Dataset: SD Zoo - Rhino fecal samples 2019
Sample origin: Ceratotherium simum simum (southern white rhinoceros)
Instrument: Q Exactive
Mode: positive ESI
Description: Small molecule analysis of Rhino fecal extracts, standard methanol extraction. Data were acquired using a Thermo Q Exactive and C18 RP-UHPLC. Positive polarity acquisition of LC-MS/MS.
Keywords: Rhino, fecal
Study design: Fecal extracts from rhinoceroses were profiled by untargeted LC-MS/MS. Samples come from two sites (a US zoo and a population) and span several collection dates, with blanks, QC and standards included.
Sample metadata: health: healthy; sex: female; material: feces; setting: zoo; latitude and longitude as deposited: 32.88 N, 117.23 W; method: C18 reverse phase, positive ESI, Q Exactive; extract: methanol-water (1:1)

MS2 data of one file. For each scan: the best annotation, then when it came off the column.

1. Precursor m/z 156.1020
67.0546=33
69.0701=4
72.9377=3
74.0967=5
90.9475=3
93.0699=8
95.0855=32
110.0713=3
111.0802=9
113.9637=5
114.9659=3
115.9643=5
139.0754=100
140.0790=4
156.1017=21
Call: The ion is C8H14NO2+. Confidence 0.99. Observed at 122 s.
Annotated peaks: 67.0546 C5H7+ (C3H7NO2 lost); 74.0967 C4H12N+ (C4H2O2 lost); 93.0699 C7H9+ (CH5NO2 lost); 95.0855 C7H11+ (CH3NO2 lost); 111.0802 C7H11O+ (CH3NO lost); 139.0754 C8H11O2+ (NH3 lost); 156.1017 C8H14NO2+ (precursor)

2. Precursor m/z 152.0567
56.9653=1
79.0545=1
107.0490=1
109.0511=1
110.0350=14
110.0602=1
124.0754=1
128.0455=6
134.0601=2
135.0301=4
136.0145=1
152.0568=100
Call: The ion is C5H6N5O+. Likely class: Imidazopyrimidines. Confidence 1.00. Observed at 28 s.
Annotated peaks: 109.0511 C4H5N4+ (HNCO lost); 110.0350 C4H4N3O+ (CH2N2 lost); 135.0301 C5H3N4O+ (NH3 lost); 152.0568 C5H6N5O+ (precursor)

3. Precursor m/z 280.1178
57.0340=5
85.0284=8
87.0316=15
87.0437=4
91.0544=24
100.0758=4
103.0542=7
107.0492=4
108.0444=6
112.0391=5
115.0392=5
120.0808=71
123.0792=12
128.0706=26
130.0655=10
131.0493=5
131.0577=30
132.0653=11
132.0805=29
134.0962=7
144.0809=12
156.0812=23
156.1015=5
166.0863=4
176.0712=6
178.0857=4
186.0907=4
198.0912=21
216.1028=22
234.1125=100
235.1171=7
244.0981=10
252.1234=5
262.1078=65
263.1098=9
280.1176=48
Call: The ion is C14H18NO5+. Likely class: Carboxylic acids and derivatives. Confidence 0.99. Observed at 31 s.
Annotated peaks: 57.0340 C3H5O+; 85.0284 C4H5O2+ (C10H13NO3 lost); 87.0437 C4H7O2+ (C10H11NO3 lost); 91.0544 C7H7+ (C7H11NO5 lost); 100.0758 C5H10NO+ (C9H8O4 lost); 103.0542 C8H7+ (C6H11NO5 lost); 107.0492 C7H7O+ (C7H11NO4 lost); 108.0444 C6H6NO+ (C8H12O4 lost); 112.0391 C5H6NO2+ (C9H12O3 lost); 115.0392 C5H7O3+ (C9H11NO2 lost); 120.0808 C8H10N+ (C6H8O5 lost); 128.0706 C6H10NO2+ (C8H8O3 lost); 130.0655 C9H8N+ (C5H10O5 lost); 131.0493 C9H7O+ (C5H11NO4 lost); 132.0653 C5H10NO3+ (C9H8O2 lost); 132.0805 C9H10N+ (C5H8O5 lost); 134.0962 C9H12N+ (C5H6O5 lost); 144.0809 C10H10N+ (C4H8O5 lost); 156.0812 C11H10N+ (C3H8O5 lost); 156.1015 C8H14NO2+ (C6H4O3 lost); 166.0863 C9H12NO2+ (C5H6O3 lost); 176.0712 C10H10NO2+ (C4H8O3 lost); 178.0857 C10H12NO2+ (C4H6O3 lost); 186.0907 C12H12NO+ (C2H6O4 lost); 198.0912 C13H12NO+ (CH6O4 lost); 216.1028 C13H14NO2+ (CH2O2 + H2O lost); 234.1125 C13H16NO3+ (CH2O2 lost); 252.1234 C13H18NO4+ (CO lost); 262.1078 C14H16NO4+ (H2O lost); 280.1176 C14H18NO5+ (precursor)

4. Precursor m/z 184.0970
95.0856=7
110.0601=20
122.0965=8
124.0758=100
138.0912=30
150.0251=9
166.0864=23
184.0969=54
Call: C9H14NO3+; most likely C9H13NO3 as [M+H]+. No structure assigned. Confidence 0.91. Observed at 141 s.
Ranked candidates for C9H13NO3 [M+H]+: CC1(C)OC(=O)C2C(=O)NCCC21 (0.07); O=C(O)CC12CCCN1C(=O)CC2 (in silico) (0.04); not listed (0.89)
Annotated peaks: 95.0856 C7H11+ (C2H3NO3 lost); 110.0601 C6H8NO+ (C3H6O2 lost); 122.0965 C8H12N+ (CH2O3 lost); 124.0758 C7H10NO+ (C2H4O2 lost); 138.0912 C8H12NO+ (CH2O2 lost); 166.0864 C9H12NO2+ (H2O lost); 184.0969 C9H14NO3+ (precursor)

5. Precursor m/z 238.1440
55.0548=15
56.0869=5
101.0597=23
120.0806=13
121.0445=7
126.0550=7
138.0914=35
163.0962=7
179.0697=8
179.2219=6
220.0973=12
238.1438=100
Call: The ion is C13H20NO3+. Confidence 0.99. Observed at 31 s.
Ranked candidates for C13H19NO3 [M+H]+: 7-Angelylretronecine, CC=C(C)C(=O)OC1CCN2CC=C(CO)C12 (0.38); CC=C(C)C(=O)OCC1=CCN2CCC(O)C12 (0.07); CC=C(C)C(=O)OCC1=CCN2CC(O)CC12 (0.06); CC=C(C)C(=O)OC1CC2C(CO)=CCN2C1 (0.05); not listed (0.44)
Annotated peaks: 55.0548 C4H7+ (C9H13NO3 lost); 101.0597 C5H9O2+ (C8H11NO lost); 120.0806 C8H10N+ (C5H10O3 lost); 126.0550 C6H8NO2+ (C7H12O lost); 138.0914 C8H12NO+ (C5H8O2 lost); 179.0697 C10H11O3+ (C3H9N lost); 238.1438 C13H20NO3+ (precursor)

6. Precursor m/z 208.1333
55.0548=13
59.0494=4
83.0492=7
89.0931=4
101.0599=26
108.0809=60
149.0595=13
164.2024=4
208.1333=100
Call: The ion is C12H18NO2+. Confidence 1.00. Observed at 34 s.
Annotated peaks: 55.0548 C4H7+ (C8H11NO2 lost); 59.0494 C3H7O+ (C9H11NO lost); 83.0492 C5H7O+ (C7H11NO lost); 101.0599 C5H9O2+ (C7H9N lost); 108.0809 C7H10N+ (C5H8O2 lost); 149.0595 C9H9O2+ (C3H9N lost); 208.1333 C12H18NO2+ (precursor)

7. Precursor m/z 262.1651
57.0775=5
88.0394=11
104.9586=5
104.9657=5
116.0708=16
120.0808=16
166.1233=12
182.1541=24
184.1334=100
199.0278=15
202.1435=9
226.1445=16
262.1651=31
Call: C12H24NO5+; most likely C12H23NO5 as [M+H]+. No structure assigned. Confidence 0.97. Observed at 126 s.
Annotated peaks: 88.0394 C3H6NO2+ (C9H18O3 lost); 116.0708 C5H10NO2+ (C7H14O3 lost); 120.0808 C8H10N+ (C4H14O5 lost); 166.1233 C10H16NO+ (C2H8O4 lost); 182.1541 C11H20NO+ (CH4O4 lost); 184.1334 C10H18NO2+ (C2H6O3 lost); 202.1435 C10H20NO3+ (C2H4O2 lost); 226.1445 C12H20NO3+ (2 H2O lost); 262.1651 C12H24NO5+ (precursor)

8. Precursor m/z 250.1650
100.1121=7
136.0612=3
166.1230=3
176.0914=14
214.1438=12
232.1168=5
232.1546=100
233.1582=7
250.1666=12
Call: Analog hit: *NC(C=O)C(O)C(O)C(O)CO with * = one 10:1 alkyl chain | [M+H]+ | delta -68.0626 | -C5H8. That gives C11H23NO5 ([M+H]+). The scaffold is a hypothesis. Observed at 29 s.
Annotated peaks: 100.1121 C6H14N+ (C5H10O5 lost); 166.1230 C10H16NO+ (CH8O4 lost); 176.0914 C7H14NO4+ (C4H10O lost); 214.1438 C11H20NO3+ (2 H2O lost); 232.1546 C11H22NO4+ (H2O lost); 250.1666 C11H24NO5+ (precursor)

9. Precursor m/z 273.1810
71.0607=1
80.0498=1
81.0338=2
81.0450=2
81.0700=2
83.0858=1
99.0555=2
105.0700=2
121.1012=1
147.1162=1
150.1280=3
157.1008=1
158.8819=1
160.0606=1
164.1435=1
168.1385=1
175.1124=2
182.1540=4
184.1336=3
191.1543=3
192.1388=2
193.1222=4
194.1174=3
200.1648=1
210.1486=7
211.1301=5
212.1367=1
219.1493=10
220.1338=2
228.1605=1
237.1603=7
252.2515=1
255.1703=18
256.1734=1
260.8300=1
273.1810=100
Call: C13H25N2O4+; most likely C13H24N2O4 as [M+H]+. No structure assigned. Confidence 0.88. Observed at 142 s.
Annotated peaks: 71.0607 C3H7N2+; 80.0498 C5H6N+ (C8H19NO4 lost); 81.0338 C5H5O+ (C8H20N2O3 lost); 81.0450 C4H5N2+ (C9H20O4 lost); 81.0700 C6H9+ (C7H16N2O4 lost); 83.0858 C6H11+ (C7H14N2O4 lost); 99.0555 C4H7N2O+ (C9H18O3 lost); 105.0700 C8H9+ (C5H16N2O4 lost); 121.1012 C9H13+ (C4H12N2O4 lost); 147.1162 C11H15+ (C2H10N2O4 lost); 150.1280 C10H16N+ (C3H9NO4 lost); 157.1008 C12H13+ (CH12N2O4 lost); 160.0606 C6H10NO4+ (C7H15N lost); 164.1435 C11H18N+ (C2H7NO4 lost); 168.1385 C10H18NO+ (C3H7NO3 lost); 175.1124 C12H15O+ (CH10N2O3 lost); 182.1540 C11H20NO+ (C2H5NO3 lost); 184.1336 C10H18NO2+ (C3H7NO2 lost); 191.1543 C12H19N2+ (CH6O4 lost); 192.1388 C12H18NO+ (CH7NO3 lost); 193.1222 C12H17O2+ (CH8N2O2 lost); 194.1174 C11H16NO2+ (C2H9NO2 lost); 200.1648 C11H22NO2+ (C2H3NO2 lost); 210.1486 C12H20NO2+ (CH5NO2 lost); 219.1493 C13H19N2O+ (3 H2O lost); 220.1338 C13H18NO2+ (2 H2O + NH3 lost); 228.1605 C12H22NO3+ (CH3NO lost); 237.1603 C13H21N2O2+ (2 H2O lost); 255.1703 C13H23N2O3+ (H2O lost); 273.1810 C13H25N2O4+ (precursor)

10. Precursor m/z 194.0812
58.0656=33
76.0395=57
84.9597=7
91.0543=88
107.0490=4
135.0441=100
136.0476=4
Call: Best structure, with high confidence: Phenylacetylglycine, O=C(O)CNC(=O)Cc1ccccc1 (C10H11NO3, [M+H]+). Likely class: Carboxylic acids and derivatives. Confidence 0.91. Observed at 113 s.
Ranked candidates for C10H11NO3 [M+H]+: Phenylacetylglycine, O=C(O)CNC(=O)Cc1ccccc1 (0.91); not listed (0.09)
Annotated peaks: 58.0656 C3H8N+ (C7H4O3 lost); 76.0395 C2H6NO2+ (C8H6O lost); 91.0543 C7H7+ benzyl/tropylium; 107.0490 C7H7O+ (C3H5NO2 lost); 135.0441 C8H7O2+ (C2H5NO lost)

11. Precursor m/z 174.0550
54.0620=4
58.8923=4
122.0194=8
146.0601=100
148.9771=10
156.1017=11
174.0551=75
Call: C10H8NO2+; most likely C10H7NO2 as [M+H]+. No structure assigned. Confidence 0.96. Observed at 94 s.
Ranked candidates for C10H7NO2 [M+H]+: 2-quinolinecarboxylic acid, O=C(O)c1ccc2ccccc2n1 (0.26); not listed (0.74)
Annotated peaks: 146.0601 C9H8NO+ (CO lost); 174.0551 C10H8NO2+ (precursor)

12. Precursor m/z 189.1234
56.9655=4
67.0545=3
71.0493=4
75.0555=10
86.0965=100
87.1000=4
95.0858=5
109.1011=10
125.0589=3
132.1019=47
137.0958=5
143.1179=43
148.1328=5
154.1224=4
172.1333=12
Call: C8H17N2O3+; most likely C8H16N2O3 as [M+H]+. No structure assigned. Likely class: Carboxylic acids and derivatives. Confidence 0.97. Observed at 34 s.
Ranked candidates for C8H16N2O3 [M+H]+: Gly-Ile, CCC(C)C(NC(=O)CN)C(=O)O (0.17); Gly-Leu, CC(C)CC(NC(=O)CN)C(=O)O (0.09); not listed (0.74)
Annotated peaks: 75.0555 C2H7N2O+ (C6H10O2 lost); 86.0965 C5H12N+ (C3H5NO3 lost); 95.0858 C7H11+ (CH6N2O3 lost); 132.1019 C6H14NO2+ (C2H3NO lost); 143.1179 C7H15N2O+ (CH2O2 lost)

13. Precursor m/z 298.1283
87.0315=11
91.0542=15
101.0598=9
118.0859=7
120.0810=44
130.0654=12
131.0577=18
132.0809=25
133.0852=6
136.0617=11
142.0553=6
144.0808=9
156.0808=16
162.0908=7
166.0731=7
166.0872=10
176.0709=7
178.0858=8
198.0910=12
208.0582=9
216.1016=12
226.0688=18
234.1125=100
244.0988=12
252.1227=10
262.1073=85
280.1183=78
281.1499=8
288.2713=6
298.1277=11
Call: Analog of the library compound (O=CC(NC(Cc1ccccc1)C(=O)O)C(O)C(O)C(O)CO); mass difference -30.0106, -CH2O. Ion C14H20NO6+, neutral C14H19NO6. The formula is firmer than the structure. Observed at 30 s.
Annotated peaks: 91.0542 C7H7+; 120.0810 C8H10N+ (C6H10O6 lost); 130.0654 C9H8N+ (C5H12O6 lost); 132.0809 C9H10N+ (C5H10O6 lost); 144.0808 C10H10N+ (C4H10O6 lost); 156.0808 C11H10N+ (C3H10O6 lost); 162.0908 C10H12NO+ (C4H8O5 lost); 166.0872 C9H12NO2+ (C5H8O4 lost); 178.0858 C10H12NO2+ (C4H8O4 lost); 198.0910 C13H12NO+ (CH8O5 lost); 216.1016 C13H14NO2+ (CH6O4 lost); 234.1125 C13H16NO3+ (CH2O2 + H2O lost); 252.1227 C13H18NO4+ (CH2O2 lost); 262.1073 C14H16NO4+ (2 H2O lost); 280.1183 C14H18NO5+ (H2O lost); 298.1277 C14H20NO6+ (precursor)

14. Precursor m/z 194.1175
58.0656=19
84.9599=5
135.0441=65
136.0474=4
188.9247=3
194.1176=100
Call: The ion is C11H16NO2+. Confidence 1.00. Observed at 93 s.
Ranked candidates for C11H16NO2 [M]+: (4-carboxyphenyl)methyl-trimethylazanium, C[N+](C)(C)Cc1ccc(C(=O)O)cc1 (0.32); (3-carboxyphenyl)methyl-trimethylazanium, C[N+](C)(C)Cc1cccc(C(=O)O)c1 (0.05); not listed (0.63)
Annotated peaks: 58.0656 C3H8N+ (C8H8O2 lost); 135.0441 C8H7O2+ (C3H9N lost); 194.1176 C11H16NO2+ (precursor)

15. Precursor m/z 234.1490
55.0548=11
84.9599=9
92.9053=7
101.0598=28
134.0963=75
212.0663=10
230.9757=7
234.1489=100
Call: The ion is C14H20NO2+. Confidence 1.00. Observed at 130 s.
Ranked candidates: O=C(O)CCCC[n+]1ccc2c(c1)CCCC2 as [M]+ (in silico) (0.08); 4-(3,4-dihydro-1H-isoquinolin-2-yl)pentanoic acid, CC(CCC(=O)O)N1CCc2ccccc2C1 as [M+H]+ (0.03); O=C(O)CCCC[n+]1cccc2c1CCCC2 as [M]+ (in silico) (0.03); not listed (0.86)
Annotated peaks: 55.0548 C4H7+ (C10H13NO2 lost); 101.0598 C5H9O2+ (C9H11N lost); 134.0963 C9H12N+ (C5H8O2 lost); 234.1489 C14H20NO2+ (precursor)

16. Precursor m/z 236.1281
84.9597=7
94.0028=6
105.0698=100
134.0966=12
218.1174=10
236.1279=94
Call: C13H18NO3+; most likely C13H17NO3 as [M+H]+. No structure assigned. Confidence 0.91. Observed at 42 s.
Annotated peaks: 105.0698 C8H9+ (C5H9NO3 lost); 134.0966 C9H12N+ (C4H6O3 lost); 218.1174 C13H16NO2+ (H2O lost); 236.1279 C13H18NO3+ (precursor)
